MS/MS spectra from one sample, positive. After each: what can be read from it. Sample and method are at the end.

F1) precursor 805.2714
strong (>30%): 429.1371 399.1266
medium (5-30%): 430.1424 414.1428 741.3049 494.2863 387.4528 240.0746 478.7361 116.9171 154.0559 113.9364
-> No confident match or formula. It comes off at 31 s.

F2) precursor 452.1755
strong (>30%): 141.0545 [C7H9O3+] 73.0287 [C3H5O2+] 115.0389 [C5H7O3+] 97.0284 [C5H5O2+] 109.0284 [C6H5O2+] 85.0285 [C4H5O2+]
medium (5-30%): 57.0340 [C3H5O+] 69.0338 [C4H5O+] 145.0495 [C6H9O4+] 127.0389 [C6H7O3+] 237.0757 [C12H13O5+] 61.0288 [C2H5O2+] 133.0494 [C5H9O4+] 177.0544 [C10H9O3+] 150.0761 [C5H12NO4+] 207.0651 [C11H11O4+] 142.0579 165.0546 [C9H9O3+] 267.0861 153.0546 [C8H9O3+] 447.3462
weak (<5%): 219.0652 [C12H11O4+]
-> Ion C18H30NO12+, likely [M+NH4]+ of C18H26O12; structure open. Confidence 0.99. It comes off at 34 s.
Candidates for C18H26O12 [M+NH4]+, with the chance of each: COc1cc(OC2OC(COC3OCC(O)C(O)C3O)C(O)C(O)C2O)ccc1O 30% | Capparoside a, COc1cc(O)ccc1OC1OC(COC2OCC(O)C(O)C2O)C(O)C(O)C1O 11% | none of these 59%

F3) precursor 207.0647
strong (>30%): 147.0440 [C9H7O2+ (C2H4O2 lost)] 207.0645 [C11H11O4+ precursor] 189.0546 [C11H9O3+ (H2O lost)] 175.0388 [C10H7O3+ (CH4O lost)] 161.0599 [C10H9O2+ (CH2O2 lost)] 119.0491 [C8H7O+ (C3H4O3 lost)] 149.0596 [C9H9O2+ (C2H2O2 lost)]
medium (5-30%): 84.9597 184.9694 188.0701 137.0595 179.0701 [C10H11O3+ (CO lost)] 175.0867 87.0442 [C4H7O2+] 148.0475 162.0914 133.0648 [C9H9O+ (C2H2O3 lost)] 105.0698 [C8H9+] 190.1076 171.0649 85.0285 [C4H5O2+] 103.0542 [C8H7+]
-> Ion formula C11H11O4+; adduct and structure open. Confidence 0.99. It comes off at 36 s.

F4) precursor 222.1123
strong (>30%): 222.1126 [C12H16NO3+ precursor]
medium (5-30%): 119.0492 [C8H7O+] 58.0656 [C3H8N+] 205.1336 178.1229 [C11H16NO+ (CO2 lost)] 204.1016 [C12H14NO2+ (H2O lost)] 177.0548 [C10H9O3+ (C2H7N lost)] 135.0440 [C8H7O2+ (C4H9NO lost)] 163.0388 [C9H7O3+ (C3H9N lost)] 90.9767 161.0596 [C10H9O2+ (C2H7NO lost)] 91.0542 [C7H7+] 164.1069 [C10H14NO+ (C2H2O2 lost)] 166.0863 [C9H12NO2+ (C3H4O lost)] 149.0599 [C9H9O2+ (C3H7NO lost)] 163.0755 [C10H11O2+ (C2H5NO lost)] 97.0284 [C5H5O2+] 90.0549 [C3H8NO2+] 199.9969 114.0915 [C6H12NO+] 134.0961 [C9H12N+ (C3H4O3 lost)]
weak (<5%): 85.0288 [C4H5O2+]
-> Ion formula C12H16NO3+; adduct and structure open. Confidence 0.98. It comes off at 37 s.

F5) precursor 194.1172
strong (>30%): 194.1175 [C11H16NO2+ precursor] 135.0440 [C8H7O2+ (C3H9N lost)] 89.0598
medium (5-30%): 58.0656 [C3H8N+] 167.0339 133.0859 177.0541 107.0492 [C7H7O+ (C4H9NO lost)] 149.0600 [C9H9O2+ (C2H7N lost)] 105.0374 170.9731
weak (<5%): 163.0388 136.0475 145.0280 79.0543 [C6H7+] 141.9704 121.0646 [C8H9O+ (C3H7NO lost)] 153.0547 167.0701 121.0284 [C7H5O2+ (C4H11N lost)] 95.0491 87.0264
-> Ion formula C11H16NO2+; adduct and structure open. Confidence 0.93. It comes off at 38 s.
Candidates for C11H16NO2 [M]+, with the chance of each: (4-carboxyphenyl)methyl-trimethylazanium, C[N+](C)(C)Cc1ccc(C(=O)O)cc1 10% | none of these 90%

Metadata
Organism or sample type: Mus musculus
Instrument: Q Exactive
Preparation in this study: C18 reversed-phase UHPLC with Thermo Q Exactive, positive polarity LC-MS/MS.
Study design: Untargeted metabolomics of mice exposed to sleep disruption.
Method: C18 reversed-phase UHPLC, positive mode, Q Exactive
Strain: C57BL/6N
Treatment: sleep disruption (group not specified)
Study: ONR MouseStudy
